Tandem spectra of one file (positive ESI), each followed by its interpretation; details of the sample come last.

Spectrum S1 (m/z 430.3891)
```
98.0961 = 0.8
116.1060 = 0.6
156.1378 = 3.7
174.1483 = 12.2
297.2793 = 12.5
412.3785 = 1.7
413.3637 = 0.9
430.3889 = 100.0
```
Likely formula C25H51NO4 ([M+H]+, ion C25H52NO4+). Confidence 0.98. RT 244 s.
Possible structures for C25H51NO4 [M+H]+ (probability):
CCCCCCCCCCCCCCCC(=O)OC(C)CN(CC(C)O)CC(C)O (in silico): 17%
other: 83%
Annotated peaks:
98.0961: C6H12N+
116.1060: C6H14NO+
156.1378: C9H18NO+
174.1483: C9H20NO2+
297.2793: C19H37O2+ loss of C6H15NO2
412.3785: C25H50NO3+ loss of H2O
413.3637: C25H49O4+ loss of NH3
430.3889: precursor

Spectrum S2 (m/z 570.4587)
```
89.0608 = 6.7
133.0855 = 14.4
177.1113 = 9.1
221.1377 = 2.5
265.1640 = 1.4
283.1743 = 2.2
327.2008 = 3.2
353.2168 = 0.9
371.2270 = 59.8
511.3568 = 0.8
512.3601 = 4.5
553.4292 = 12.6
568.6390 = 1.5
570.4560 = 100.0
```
Likely formula C29H60O9 ([M+NH4]+, ion C29H64NO9+). Class: Organooxygen compounds. Confidence 0.96. RT 121 s.
Possible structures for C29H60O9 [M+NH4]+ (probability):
CCCCCCCCCCCC(C)OCCOCCOCCOCCOCCOCCOCCOCCO: 23%
CCCCCCCCCCCCCOCCOCCOCCOCCOCCOCCOCCOCCO: 6%
CCCCCCC(CCCCCC)OCCOCCOCCOCCOCCOCCOCCOCCO (in silico): 3%
other: 68%
Annotated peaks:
133.0855: C6H13O3+
177.1113: C8H17O4+
221.1377: C10H21O5+
327.2008: C14H31O8+
371.2270: C16H35O9+ loss of C13H29N
553.4292: C29H61O9+ loss of NH3
570.4560: precursor

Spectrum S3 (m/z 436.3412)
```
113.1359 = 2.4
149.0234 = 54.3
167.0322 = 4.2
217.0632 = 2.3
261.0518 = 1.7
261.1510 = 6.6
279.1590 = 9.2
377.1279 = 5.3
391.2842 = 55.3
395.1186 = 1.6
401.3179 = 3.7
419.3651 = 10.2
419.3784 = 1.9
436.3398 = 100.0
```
Likely formula C26H42O4 ([M+NH4]+, ion C26H46NO4+). Confidence 0.92. RT 206 s.
Annotated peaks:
149.0234: C8H5O3+
279.1590: C16H23O4+ loss of C10H23N
391.2842: C24H39O4+ loss of C2H7N
436.3398: precursor

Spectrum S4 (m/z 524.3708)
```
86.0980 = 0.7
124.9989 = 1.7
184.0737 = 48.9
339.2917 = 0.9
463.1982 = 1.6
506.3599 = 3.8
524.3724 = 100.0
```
Composition C26H55NO7P+; not identified further. Confidence 1.00. RT 134 s.
Annotated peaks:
184.0737: C5H15NO4P+
506.3599: C26H53NO6P+ loss of H2O
524.3724: precursor

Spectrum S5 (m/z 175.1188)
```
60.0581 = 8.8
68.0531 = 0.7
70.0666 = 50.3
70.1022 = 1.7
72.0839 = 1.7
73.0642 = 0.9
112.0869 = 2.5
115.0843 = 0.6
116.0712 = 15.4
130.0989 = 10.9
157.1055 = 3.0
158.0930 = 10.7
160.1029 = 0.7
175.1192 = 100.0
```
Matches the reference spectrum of Arginine. Formula C6H14N4O2, ion [M+H]+, structure N=C(N)NCCCC(N)C(=O)O. RT 307 s.
Annotated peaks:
112.0869: C5H10N3+ loss of CH5NO2
116.0712: C5H10NO2+ from *CCCC(N)C(=O)O
158.0930: C6H12N3O2+ loss of NH3
175.1192: precursor

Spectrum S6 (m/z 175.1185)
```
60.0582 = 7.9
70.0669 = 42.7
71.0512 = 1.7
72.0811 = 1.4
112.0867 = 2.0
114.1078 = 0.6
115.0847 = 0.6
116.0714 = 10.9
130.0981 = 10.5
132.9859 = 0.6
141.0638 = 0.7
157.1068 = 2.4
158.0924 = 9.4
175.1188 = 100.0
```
[M+H]+, C6H14N4O2, N=C(N)NCCCC(N)C(=O)O, Arginine [level 2]. RT 148 s.
Annotated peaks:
72.0811: C4H10N+ loss of C2H5N3O2
112.0867: C5H10N3+ loss of CH5NO2
116.0714: C5H10NO2+ from *CCCC(N)C(=O)O
130.0981: C5H12N3O+ loss of CH3NO
158.0924: C6H12N3O2+ loss of NH3
175.1188: precursor

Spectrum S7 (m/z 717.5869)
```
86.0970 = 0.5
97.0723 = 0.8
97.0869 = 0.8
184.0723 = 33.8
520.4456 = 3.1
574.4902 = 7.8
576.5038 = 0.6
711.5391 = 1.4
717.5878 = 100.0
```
Fragments are those of a sphingomyelin. Mass fits SM 35:1;O2, C40H81N2O6P, as [M+H]+. Only the total of carbons and double bonds is known. RT 329 s.
Annotated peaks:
184.0723: C5H15NO4P+
520.4456: C29H63NO4P+ loss of C11H19NO2
717.5878: precursor

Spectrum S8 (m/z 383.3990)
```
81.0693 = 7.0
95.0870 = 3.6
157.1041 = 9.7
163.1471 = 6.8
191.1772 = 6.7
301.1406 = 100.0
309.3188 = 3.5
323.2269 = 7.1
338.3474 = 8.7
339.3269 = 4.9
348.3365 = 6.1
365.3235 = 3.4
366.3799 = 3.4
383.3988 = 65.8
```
Unknown. RT 272 s.

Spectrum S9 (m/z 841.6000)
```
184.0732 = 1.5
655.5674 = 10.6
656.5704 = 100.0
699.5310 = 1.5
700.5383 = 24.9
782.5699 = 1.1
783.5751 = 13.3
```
Not annotated. RT 383 s.

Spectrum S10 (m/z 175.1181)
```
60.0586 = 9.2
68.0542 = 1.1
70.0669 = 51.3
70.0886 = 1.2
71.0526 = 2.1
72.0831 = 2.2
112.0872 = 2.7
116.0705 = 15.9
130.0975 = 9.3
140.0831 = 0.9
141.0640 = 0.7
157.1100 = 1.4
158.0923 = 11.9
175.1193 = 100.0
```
[M+H]+, C6H14N4O2, NC(=N)NCCCC(N)C(=O)O, Arginine [level 2]. RT 195 s.
Annotated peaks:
112.0872: C5H10N3+ loss of CH5NO2
116.0705: C5H10NO2+ from *CCCC(N)C(=O)O
130.0975: C5H12N3O+ loss of CH3NO
158.0923: C6H12N3O2+ loss of NH3
175.1193: precursor

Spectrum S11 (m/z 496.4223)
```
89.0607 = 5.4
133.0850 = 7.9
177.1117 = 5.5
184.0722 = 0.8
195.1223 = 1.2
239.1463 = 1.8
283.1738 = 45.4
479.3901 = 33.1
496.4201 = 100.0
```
Likely formula C26H54O7 ([M+NH4]+, ion C26H58NO7+). Confidence 0.99. RT 154 s.
Possible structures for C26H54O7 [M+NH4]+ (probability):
3,6,9,12,15,18-Hexaoxadotriacontan-1-ol, CCCCCCCCCCCCCCOCCOCCOCCOCCOCCOCCO: 30%
CCCCCCCCCCCCC(C)OCCOCCOCCOCCOCCOCCO (in silico): 7%
other: 63%
Annotated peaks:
283.1738: C12H27O7+
496.4201: precursor

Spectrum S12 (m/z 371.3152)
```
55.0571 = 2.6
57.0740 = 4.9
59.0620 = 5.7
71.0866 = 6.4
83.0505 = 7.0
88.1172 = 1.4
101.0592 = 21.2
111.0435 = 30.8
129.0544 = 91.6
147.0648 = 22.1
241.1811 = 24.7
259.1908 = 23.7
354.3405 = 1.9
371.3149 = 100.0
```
C22H42O4, seen as [M+H]+. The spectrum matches Di(2-ethylhexyl) adipate, CCCCC(CC)COC(=O)CCCCC(=O)OCC(CC)CCCC (MSI level 2). RT 251 s.
Annotated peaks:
101.0592: C5H9O2+
111.0435: C6H7O2+
129.0544: C6H9O3+
147.0648: C6H11O4+
259.1908: C14H27O4+ from *OC(=O)CCCCC(=O)OCC(CC)CCCC
371.3149: precursor

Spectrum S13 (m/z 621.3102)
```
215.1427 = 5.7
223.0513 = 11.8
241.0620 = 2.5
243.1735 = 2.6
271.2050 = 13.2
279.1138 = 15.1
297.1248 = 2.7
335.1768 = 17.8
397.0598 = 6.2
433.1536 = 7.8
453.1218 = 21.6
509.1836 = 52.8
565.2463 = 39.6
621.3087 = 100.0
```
Likely formula C33H50O7P2 ([M+H]+, ion C33H51O7P2+). Class: Benzene and substituted derivatives. Confidence 0.96. RT 280 s.
Possible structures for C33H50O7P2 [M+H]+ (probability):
CC(C)(C)c1ccc(OP2OCC3(CO2)COP(=O)(Oc2ccc(C(C)(C)C)cc2C(C)(C)C)OC3)c(C(C)(C)C)c1: 30%
CC(C)(C)c1ccc(OP2(=O)OCC3(CO2)COP(=O)(c2ccc(C(C)(C)C)cc2C(C)(C)C)OC3)c(C(C)(C)C)c1 (in silico): 4%
other: 66%
Annotated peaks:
215.1427: C15H19O+
223.0513: C11H12O3P+
241.0620: C11H14O4P+
243.1735: C17H23O+
271.2050: C19H27O+
279.1138: C15H20O3P+
297.1248: C15H22O4P+
397.0598: C17H19O7P2+
433.1536: C19H31O7P2+ loss of C14H20
453.1218: C21H27O7P2+ loss of C12H24
509.1836: C25H35O7P2+ loss of C8H16
565.2463: C29H43O7P2+ loss of C4H8
621.3087: precursor

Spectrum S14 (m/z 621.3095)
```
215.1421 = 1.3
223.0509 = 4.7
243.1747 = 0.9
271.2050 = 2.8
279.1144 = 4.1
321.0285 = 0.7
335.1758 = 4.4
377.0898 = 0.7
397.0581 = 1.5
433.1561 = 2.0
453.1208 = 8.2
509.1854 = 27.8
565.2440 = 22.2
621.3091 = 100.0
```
Likely formula C33H50O7P2 ([M+H]+, ion C33H51O7P2+). Confidence 0.94. RT 300 s.
Possible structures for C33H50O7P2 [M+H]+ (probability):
CC(C)(C)c1ccc(OP2OCC3(CO2)COP(=O)(Oc2ccc(C(C)(C)C)cc2C(C)(C)C)OC3)c(C(C)(C)C)c1: 30%
CC(C)(C)c1ccc(OP2(=O)OCC3(CO2)COP(=O)(c2ccc(C(C)(C)C)cc2C(C)(C)C)OC3)c(C(C)(C)C)c1 (in silico): 4%
other: 66%
Annotated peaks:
215.1421: C15H19O+
223.0509: C11H12O3P+
271.2050: C19H27O+
279.1144: C15H20O3P+
397.0581: C17H19O7P2+
433.1561: C19H31O7P2+ loss of C14H20
453.1208: C21H27O7P2+ loss of C12H24
509.1854: C25H35O7P2+ loss of C8H16
565.2440: C29H43O7P2+ loss of C4H8
621.3091: precursor

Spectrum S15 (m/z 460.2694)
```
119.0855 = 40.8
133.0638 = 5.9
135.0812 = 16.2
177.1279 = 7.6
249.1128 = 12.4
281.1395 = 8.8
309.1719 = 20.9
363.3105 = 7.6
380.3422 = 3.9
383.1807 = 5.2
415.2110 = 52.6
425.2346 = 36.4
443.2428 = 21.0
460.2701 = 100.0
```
Composition C26H38NO6+; not identified further. Confidence 0.99. RT 58 s.
Annotated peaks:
119.0855: C9H11+
133.0638: C9H9O+
135.0812: C9H11O+
177.1279: C12H17O+
249.1128: C14H17O4+
281.1395: C15H21O5+ loss of C11H17NO
309.1719: C20H23NO2+•
415.2110: C24H31O6+ loss of C2H7N
443.2428: C26H35O6+ loss of NH3
460.2701: precursor

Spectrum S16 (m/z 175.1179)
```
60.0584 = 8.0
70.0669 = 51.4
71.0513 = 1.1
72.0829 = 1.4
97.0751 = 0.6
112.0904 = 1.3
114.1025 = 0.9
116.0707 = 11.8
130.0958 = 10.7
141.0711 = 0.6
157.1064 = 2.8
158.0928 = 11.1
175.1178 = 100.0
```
Neutral formula C6H14N4O2 ([M+H]+); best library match Arginine, SMILES O=C(O)C(N)CCCNC(=N)N. RT 320 s.
Annotated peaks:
97.0751: C5H9N2+ loss of CH6N2O2
114.1025: C5H12N3+ loss of CH3NO2
116.0707: C5H10NO2+ from *CCCC(N)C(=O)O
158.0928: C6H12N3O2+ loss of NH3
175.1178: precursor

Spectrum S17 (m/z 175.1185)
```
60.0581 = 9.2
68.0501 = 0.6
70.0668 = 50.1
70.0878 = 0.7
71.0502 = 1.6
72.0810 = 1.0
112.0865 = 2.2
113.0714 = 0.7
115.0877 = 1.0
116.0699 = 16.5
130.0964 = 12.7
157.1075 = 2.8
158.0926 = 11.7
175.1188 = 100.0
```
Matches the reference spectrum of Arginine. Formula C6H14N4O2, ion [M+H]+, structure N=C(N)NCCCC(N)C(=O)O. RT 361 s.
Annotated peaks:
72.0810: C4H10N+ loss of C2H5N3O2
112.0865: C5H10N3+ loss of CH5NO2
113.0714: C5H9N2O+ loss of CH6N2O
116.0699: C5H10NO2+ from *CCCC(N)C(=O)O
130.0964: C5H12N3O+ loss of CH3NO
157.1075: C6H13N4O+ loss of H2O
158.0926: C6H12N3O2+ loss of NH3
175.1188: precursor

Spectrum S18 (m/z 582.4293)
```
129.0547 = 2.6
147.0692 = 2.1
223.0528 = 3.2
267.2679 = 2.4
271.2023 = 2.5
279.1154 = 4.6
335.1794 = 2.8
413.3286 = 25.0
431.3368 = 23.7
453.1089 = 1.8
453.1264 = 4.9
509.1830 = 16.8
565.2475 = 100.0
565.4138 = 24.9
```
No confident match or formula. RT 282 s.

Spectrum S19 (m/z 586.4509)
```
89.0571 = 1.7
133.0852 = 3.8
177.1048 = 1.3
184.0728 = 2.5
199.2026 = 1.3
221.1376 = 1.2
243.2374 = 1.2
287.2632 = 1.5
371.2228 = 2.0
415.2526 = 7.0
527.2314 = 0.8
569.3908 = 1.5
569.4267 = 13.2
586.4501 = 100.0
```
Likely formula C29H60O10 ([M+NH4]+, ion C29H64NO10+). Class: Organooxygen compounds. Confidence 0.91. RT 84 s.
Possible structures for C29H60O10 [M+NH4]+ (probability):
CCCCCCCCCCCOCCOCCOCCOCCOCCOCCOCCOCCOCCO: 23%
CCCCCCCCCC(C)OCCOCCOCCOCCOCCOCCOCCOCCOCCO (in silico): 5%
other: 72%
Annotated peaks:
133.0852: C6H13O3+
184.0728: C9H12O4+•
221.1376: C10H21O5+
415.2526: C18H39O10+ loss of C11H25N
569.4267: C29H61O10+ loss of NH3
586.4501: precursor

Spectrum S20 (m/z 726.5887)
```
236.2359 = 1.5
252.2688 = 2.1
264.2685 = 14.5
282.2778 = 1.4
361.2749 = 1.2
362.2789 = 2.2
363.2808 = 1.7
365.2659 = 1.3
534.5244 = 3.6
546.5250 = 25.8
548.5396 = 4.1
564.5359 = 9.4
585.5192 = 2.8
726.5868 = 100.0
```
Lipid: HexCer 18:1;O2/18:1 (C42H79NO8, [M+H]+). RT 397 s.
Annotated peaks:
236.2359: C16H30N+
252.2688: C17H34N+
264.2685: C18H34N+
282.2778: C18H36NO+
361.2749: C23H37O3+
365.2659: C22H37O4+
534.5244: C35H68NO2+ loss of C7H12O6
546.5250: C36H68NO2+ loss of C6H12O6
548.5396: C36H70NO2+ loss of C6H10O6
564.5359: C36H70NO3+ loss of C6H10O5
726.5868: precursor

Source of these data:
Run type: pooled QC
Data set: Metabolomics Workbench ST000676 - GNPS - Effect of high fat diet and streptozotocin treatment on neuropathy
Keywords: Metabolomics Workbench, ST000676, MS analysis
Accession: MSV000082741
